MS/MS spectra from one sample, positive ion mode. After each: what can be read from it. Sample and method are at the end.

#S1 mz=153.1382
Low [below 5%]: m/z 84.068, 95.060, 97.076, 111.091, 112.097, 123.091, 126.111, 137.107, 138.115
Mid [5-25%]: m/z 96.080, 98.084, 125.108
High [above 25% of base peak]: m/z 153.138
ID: Composition C9H17N2+; not identified further. (p = 1.00). Retention time: 730 s.
Peak assignments: 153.138 = C9H17N2+ precursor; 137.107 = C8H13N2+ (CH4 lost); 125.108 = C7H13N2+ (C2H4 lost); 123.091 = C7H11N2+ (C2H6 lost); 111.091 = C6H11N2+ (C3H6 lost); 97.076 = C5H9N2+ (C4H8 lost); 96.080 = C6H10N+ (C3H7N lost); 95.060 = C5H7N2+ (C4H10 lost)

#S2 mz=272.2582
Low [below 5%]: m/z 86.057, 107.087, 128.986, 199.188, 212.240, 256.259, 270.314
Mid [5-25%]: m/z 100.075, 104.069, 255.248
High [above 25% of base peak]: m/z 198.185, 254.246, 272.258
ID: C16H34NO2+; most likely C16H33NO2 as [M+H]+. No structure assigned. (p = 0.78). Retention time: 309 s.
Peak assignments: 272.258 = C16H34NO2+ precursor; 254.246 = C16H32NO+ (H2O lost); 198.185 = C12H24NO+ (C4H10O lost); 107.087 = C8H11+; 104.069 = C4H10NO2+; 100.075 = C5H10NO+
Chance of each structure for C16H33NO2 [M+H]+: 12-(butylamino)dodecanoic acid, CCCCNCCCCCCCCCCCC(=O)O: 0.12; something else: 0.88

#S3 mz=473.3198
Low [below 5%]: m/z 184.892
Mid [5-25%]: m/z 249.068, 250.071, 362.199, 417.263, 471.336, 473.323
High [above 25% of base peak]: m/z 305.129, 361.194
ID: C29H46O3P+; most likely C29H45O3P as [M+H]+. No structure assigned. (p = 0.93). Retention time: 538 s.
Peak assignments: 473.323 = C29H46O3P+ precursor; 361.194 = C21H30O3P+; 305.129 = C17H22O3P+
Chance of each structure for C29H45O3P [M+H]+: CC(C)(C)c1ccc(OP(C)(=O)Oc2ccc(C(C)(C)C)cc2C(C)(C)C)c(C(C)(C)C)c1: 0.25; bis(2,4-ditert-butylphenyl) methyl phosphite, COP(Oc1ccc(C(C)(C)C)cc1C(C)(C)C)Oc1ccc(C(C)(C)C)cc1C(C)(C)C: 0.14; Cc1cc(C(C)(C)C)c(OP(O)Oc2ccc(C(C)(C)C)cc2C(C)(C)C)c(C(C)(C)C)c1: 0.11; something else: 0.50

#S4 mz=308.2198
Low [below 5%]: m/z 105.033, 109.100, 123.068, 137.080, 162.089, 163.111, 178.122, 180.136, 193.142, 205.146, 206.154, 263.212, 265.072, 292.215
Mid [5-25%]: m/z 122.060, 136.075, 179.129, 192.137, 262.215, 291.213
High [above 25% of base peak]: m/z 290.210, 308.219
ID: C18H30NO3+; most likely C18H29NO3 as [M+H]+. No structure assigned. Likely class: Pyridines and derivatives. (p = 1.00). Retention time: 247 s.
Peak assignments: 308.219 = C18H30NO3+ precursor; 290.210 = C18H28NO2+ (H2O lost); 262.215 = C17H28NO+ (CH2O2 lost); 192.137 = C12H18NO+; 136.075 = C8H10NO+; 122.060 = C7H8NO+
Chance of each structure for C18H29NO3 [M+H]+: 1-hydroxy-12-(5-hydroxy-6-methylpyridin-2-yl)dodecan-6-one, Cc1nc(CCCCCCC(=O)CCCCCO)ccc1O: 0.07; CCCCCc1nc(CCCCCCCC(=O)O)ccc1O (in silico): 0.06; something else: 0.87

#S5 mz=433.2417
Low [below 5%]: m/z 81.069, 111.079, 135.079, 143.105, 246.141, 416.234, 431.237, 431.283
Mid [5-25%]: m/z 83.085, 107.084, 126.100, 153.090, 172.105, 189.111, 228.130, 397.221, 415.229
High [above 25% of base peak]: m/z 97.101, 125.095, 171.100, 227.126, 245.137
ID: Best ion formula, uncertain: C21H37O9+. Retention time: 282 s.
Peak assignments: 415.229 = C21H35O8+ (H2O lost); 397.221 = C21H33O7+ (2 H2O lost); 245.137 = C12H21O5+; 227.126 = C12H19O4+; 189.111 = C9H17O4+; 171.100 = C9H15O3+; 153.090 = C9H13O2+; 135.079 = C9H11O+; 125.095 = C8H13O+; 107.084 = C8H11+; 97.101 = C7H13+; 83.085 = C6H11+

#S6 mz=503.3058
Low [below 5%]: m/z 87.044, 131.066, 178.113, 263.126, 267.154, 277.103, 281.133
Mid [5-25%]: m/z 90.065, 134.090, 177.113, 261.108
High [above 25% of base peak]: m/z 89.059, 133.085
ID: [M+H]+, C22H46O12, OCCOCCOCCOCCOCCOCCOCCOCCOCCOCCOCCO, undecaethylene glycol [level 2]. Retention time: 195 s.
Peak assignments: 177.113 = C8H17O4+ (piece *CCOCCOCCOCCO); 133.085 = C6H13O3+ (piece *CCOCCOCCO); 89.059 = C4H9O2+ (piece *CCOCCO); 87.044 = C4H7O2+

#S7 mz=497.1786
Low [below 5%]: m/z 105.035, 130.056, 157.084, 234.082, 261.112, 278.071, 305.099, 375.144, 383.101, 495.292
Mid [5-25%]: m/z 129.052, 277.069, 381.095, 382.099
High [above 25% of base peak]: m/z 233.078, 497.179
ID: C25H30NaO9+; most likely C25H30O9 as [M+Na]+. No structure assigned. (p = 0.91). Retention time: 327 s.
Peak assignments: 497.179 = C25H30NaO9+ precursor; 381.095 = C19H18NaO7+; 233.078 = C11H14NaO4+; 129.052 = C4H10NaO3+

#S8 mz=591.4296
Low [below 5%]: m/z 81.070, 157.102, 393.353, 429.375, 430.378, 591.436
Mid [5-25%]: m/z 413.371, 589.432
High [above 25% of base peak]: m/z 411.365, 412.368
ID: C35H59O7+; most likely C35H58O7 as [M+H]+. No structure assigned. (p = 0.95). Retention time: 454 s.
Peak assignments: 411.365 = C29H47O+
Chance of each structure for C35H58O7 [M+H]+: CCC(CCC(C)C1CCC2C3C(=O)C=C4CC(OC5OC(CO)C(O)C(O)C5O)CCC4(C)C3CCC12C)C(C)C: 0.47; something else: 0.53

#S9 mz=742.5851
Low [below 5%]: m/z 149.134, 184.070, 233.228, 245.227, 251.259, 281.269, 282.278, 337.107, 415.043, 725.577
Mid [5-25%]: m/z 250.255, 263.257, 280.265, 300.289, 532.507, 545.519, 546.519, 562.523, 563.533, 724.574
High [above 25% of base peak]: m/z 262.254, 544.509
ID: C42H80NO9+; most likely C42H79NO9 as [M+H]+. No structure assigned. Likely class: Sphingolipids. (p = 0.99). Retention time: 581 s.
Peak assignments: 724.574 = C42H78NO8+ (H2O lost); 562.523 = C36H68NO3+; 545.519 = C33H69O5+; 544.509 = C36H66NO2+; 532.507 = C35H66NO2+; 300.289 = C18H38NO2+; 280.265 = C18H34NO+; 262.254 = C18H32N+; 250.255 = C17H32N+; 233.228 = C17H29+

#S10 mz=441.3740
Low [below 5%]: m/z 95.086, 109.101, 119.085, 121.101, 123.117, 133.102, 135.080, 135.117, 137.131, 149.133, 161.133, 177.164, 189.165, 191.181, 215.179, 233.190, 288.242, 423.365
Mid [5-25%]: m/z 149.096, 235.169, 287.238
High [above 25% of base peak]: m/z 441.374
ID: Level 3: C30H48O2 | [M+H]+ | 11-oxo-alpha-amyrin or isomer | CC1CCC2(C)CCC3(C)C(=CC(=O)C4C5(C)CCC(O)C(C)(C)C5CCC43C)C2C1C. Retention time: 514 s.
Peak assignments: 441.374 = C30H49O2+ precursor; 423.365 = C30H47O+ (H2O lost); 287.238 = C20H31O+; 235.169 = C15H23O2+; 233.190 = C16H25O+; 215.179 = C16H23+; 191.181 = C14H23+; 189.165 = C14H21+; 177.164 = C13H21+; 161.133 = C12H17+; 149.133 = C11H17+; 149.096 = C10H13O+; 137.131 = C10H17+; 135.117 = C10H15+; 135.080 = C9H11O+; 133.102 = C10H13+; 123.117 = C9H15+; 121.101 = C9H13+; 119.085 = C9H11+; 109.101 = C8H13+; 95.086 = C7H11+

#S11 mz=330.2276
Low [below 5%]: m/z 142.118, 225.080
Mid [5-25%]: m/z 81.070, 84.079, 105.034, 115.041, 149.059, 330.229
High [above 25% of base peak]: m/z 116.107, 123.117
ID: C17H32NO5+; most likely C17H31NO5 as [M+H]+. No structure assigned. Likely class: Fatty Acyls. (p = 0.94). Retention time: 180 s.
Peak assignments: 330.229 = C17H32NO5+ precursor; 149.059 = C9H9O2+; 123.117 = C9H15+; 116.107 = C6H14NO+; 105.034 = C7H5O+; 81.070 = C6H9+
Chance of each structure for C17H31NO5 [M+H]+: COCCN1C(C)(C)CC(OC(=O)CCCC(=O)O)CC1(C)C (in silico): 0.09; COCCN1C(C)(C)CC(OC(=O)CCC(=O)OC)CC1(C)C (in silico): 0.06; something else: 0.85

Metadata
Species: Homo sapiens
Mass spectrometer: maXis
Treatment: after probiotic supplement
Method: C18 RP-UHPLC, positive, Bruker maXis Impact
Clinical group: pregnant
Material: rectal swab
Study: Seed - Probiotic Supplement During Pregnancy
